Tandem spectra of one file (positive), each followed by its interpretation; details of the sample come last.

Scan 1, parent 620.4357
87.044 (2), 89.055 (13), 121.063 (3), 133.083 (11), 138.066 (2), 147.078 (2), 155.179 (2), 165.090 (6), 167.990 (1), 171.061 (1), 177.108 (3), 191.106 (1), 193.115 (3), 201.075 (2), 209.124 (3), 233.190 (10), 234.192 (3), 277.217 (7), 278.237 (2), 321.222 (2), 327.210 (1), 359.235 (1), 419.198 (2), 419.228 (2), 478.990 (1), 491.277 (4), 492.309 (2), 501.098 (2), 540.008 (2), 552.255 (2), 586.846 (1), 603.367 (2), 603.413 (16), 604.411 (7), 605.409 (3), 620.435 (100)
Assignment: The ion is C32H62NO10+. Class: Phenol ethers. Retention 8.8 min.
Peak assignments: 620.435: C32H62NO10+ (precursor) | 603.413: C32H59O10+ (loss of NH3) | 419.228: C20H35O9+ | 327.210: C25H27+ | 321.222: C23H29O+ | 201.075: C9H13O5+ | 191.106: C12H15O2+ | 155.179: C11H23+ | 87.044: C4H7O2+

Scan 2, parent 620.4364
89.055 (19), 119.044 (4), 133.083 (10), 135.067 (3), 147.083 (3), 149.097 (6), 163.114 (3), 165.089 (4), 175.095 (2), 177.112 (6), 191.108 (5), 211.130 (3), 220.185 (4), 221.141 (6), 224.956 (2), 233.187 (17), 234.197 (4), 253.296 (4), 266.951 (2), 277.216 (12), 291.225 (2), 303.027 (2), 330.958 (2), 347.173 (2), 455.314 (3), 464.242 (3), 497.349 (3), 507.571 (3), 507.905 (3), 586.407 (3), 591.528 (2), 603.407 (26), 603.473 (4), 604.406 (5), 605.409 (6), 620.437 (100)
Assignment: The ion is C32H62NO10+. Class: Phenol ethers. Retention 8.5 min.
Peak assignments: 620.437: C32H62NO10+ (precursor) | 604.406: C31H58NO10+ (loss of CH4) | 603.407: C32H59O10+ (loss of NH3) | 211.130: C12H19O3+ | 191.108: C12H15O2+ | 175.095: C8H15O4+ | 149.097: C10H13O+

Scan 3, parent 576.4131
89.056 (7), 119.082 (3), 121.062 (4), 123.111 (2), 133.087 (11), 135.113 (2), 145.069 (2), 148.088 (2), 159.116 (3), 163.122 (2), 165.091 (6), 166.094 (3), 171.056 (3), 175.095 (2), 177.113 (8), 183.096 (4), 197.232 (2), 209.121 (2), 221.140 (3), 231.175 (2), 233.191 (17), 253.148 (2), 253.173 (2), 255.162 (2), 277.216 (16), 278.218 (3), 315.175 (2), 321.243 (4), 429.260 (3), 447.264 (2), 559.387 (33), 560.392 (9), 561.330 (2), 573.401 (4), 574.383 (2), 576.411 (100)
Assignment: The ion is C30H58NO9+. Retention 10.3 min.
Peak assignments: 576.411: C30H58NO9+ (precursor) | 559.387: C30H55O9+ (loss of NH3) | 315.175: C23H23O+ | 231.175: C16H23O+ | 175.095: C8H15O4+ | 159.116: C12H15+

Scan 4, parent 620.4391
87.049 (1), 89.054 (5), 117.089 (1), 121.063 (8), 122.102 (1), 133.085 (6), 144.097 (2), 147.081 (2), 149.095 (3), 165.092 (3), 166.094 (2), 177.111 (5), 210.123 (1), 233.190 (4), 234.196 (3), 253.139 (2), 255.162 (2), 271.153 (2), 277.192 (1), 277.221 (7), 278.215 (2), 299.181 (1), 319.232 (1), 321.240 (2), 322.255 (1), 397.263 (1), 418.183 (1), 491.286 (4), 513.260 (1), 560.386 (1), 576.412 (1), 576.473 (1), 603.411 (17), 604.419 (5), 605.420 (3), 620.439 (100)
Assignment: The ion is C32H62NO10+. Class: Benzene and substituted derivatives. Retention 9.5 min.
Peak assignments: 620.439: C32H62NO10+ (precursor) | 603.411: C32H59O10+ (loss of NH3) | 576.412: C30H58NO9+ (loss of C2H4O) | 491.286: C24H43O10+ | 322.255: C16H36NO5+ | 321.240: C20H33O3+ | 299.181: C23H23+ | 277.192: C21H25+ | 271.153: C14H23O5+ | 149.095: C10H13O+ | 147.081: C10H11O+ | 117.089: C6H13O2+

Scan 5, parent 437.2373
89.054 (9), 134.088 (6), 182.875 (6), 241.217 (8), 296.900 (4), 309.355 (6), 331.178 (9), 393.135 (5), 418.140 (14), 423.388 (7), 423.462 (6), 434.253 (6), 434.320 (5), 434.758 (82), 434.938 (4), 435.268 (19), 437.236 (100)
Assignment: Unassigned. Retention 11.7 min.

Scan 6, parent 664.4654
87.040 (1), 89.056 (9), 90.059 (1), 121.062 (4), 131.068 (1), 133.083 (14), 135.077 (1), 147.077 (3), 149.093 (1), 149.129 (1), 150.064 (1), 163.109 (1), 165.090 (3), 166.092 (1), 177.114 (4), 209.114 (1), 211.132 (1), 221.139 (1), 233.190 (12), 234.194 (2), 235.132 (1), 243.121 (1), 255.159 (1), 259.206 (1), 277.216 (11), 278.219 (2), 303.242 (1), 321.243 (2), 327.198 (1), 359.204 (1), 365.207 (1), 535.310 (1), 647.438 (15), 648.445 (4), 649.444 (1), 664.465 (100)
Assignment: The ion is C34H66NO11+. Class: Benzene and substituted derivatives. Retention 7.6 min.
Peak assignments: 664.465: C34H66NO11+ (precursor) | 647.438: C34H63O11+ (loss of NH3) | 535.310: C26H47O11+ | 365.207: C24H29O3+ | 327.198: C14H31O8+ | 259.206: C18H27O+ | 243.121: C12H19O5+ | 235.132: C14H19O3+ | 221.139: C10H21O5+ | 209.114: C12H17O3+ | 131.068: C6H11O3+

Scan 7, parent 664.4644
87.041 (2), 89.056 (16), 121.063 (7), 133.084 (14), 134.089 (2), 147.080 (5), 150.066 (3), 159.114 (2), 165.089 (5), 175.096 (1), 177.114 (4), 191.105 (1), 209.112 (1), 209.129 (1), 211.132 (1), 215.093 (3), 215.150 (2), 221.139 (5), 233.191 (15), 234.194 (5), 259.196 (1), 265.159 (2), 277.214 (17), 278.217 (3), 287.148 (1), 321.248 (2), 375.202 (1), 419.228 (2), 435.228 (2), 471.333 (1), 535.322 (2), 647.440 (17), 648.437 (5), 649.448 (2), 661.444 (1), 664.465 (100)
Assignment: The ion is C34H66NO11+. Class: Benzene and substituted derivatives. Retention 11.4 min.
Peak assignments: 664.465: C34H66NO11+ (precursor) | 647.440: C34H63O11+ (loss of NH3) | 471.333: C26H47O7+ | 419.228: C20H35O9+ | 375.202: C18H31O8+ | 287.148: C14H23O6+ | 265.159: C19H21O+ | 221.139: C10H21O5+ | 211.132: C12H19O3+ | 191.105: C12H15O2+ | 175.096: C8H15O4+ | 147.080: C10H11O+

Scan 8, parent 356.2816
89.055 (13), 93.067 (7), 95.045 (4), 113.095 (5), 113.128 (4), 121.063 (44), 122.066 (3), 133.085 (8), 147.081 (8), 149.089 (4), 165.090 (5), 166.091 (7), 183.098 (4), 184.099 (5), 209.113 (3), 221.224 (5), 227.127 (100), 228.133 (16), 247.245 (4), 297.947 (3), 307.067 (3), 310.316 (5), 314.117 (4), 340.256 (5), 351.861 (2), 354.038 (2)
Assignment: C20H38NO4+; most likely C20H34O4 as [M+NH4]+. No structure assigned. Class: Benzene and substituted derivatives. Retention 7.5 min.
Peak assignments: 227.127: C12H19O4+ | 221.224: C16H29+ | 147.081: C10H11O+ | 113.095: C7H13O+
Chance of each structure for C20H34O4 [M+NH4]+: CC(C)(C)CC(C)(C)c1ccc(OCCOCCOCCO)cc1: 55% | none of these: 45%

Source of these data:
Mass spectrometer: maXis 4G
Run type: blank
Dataset: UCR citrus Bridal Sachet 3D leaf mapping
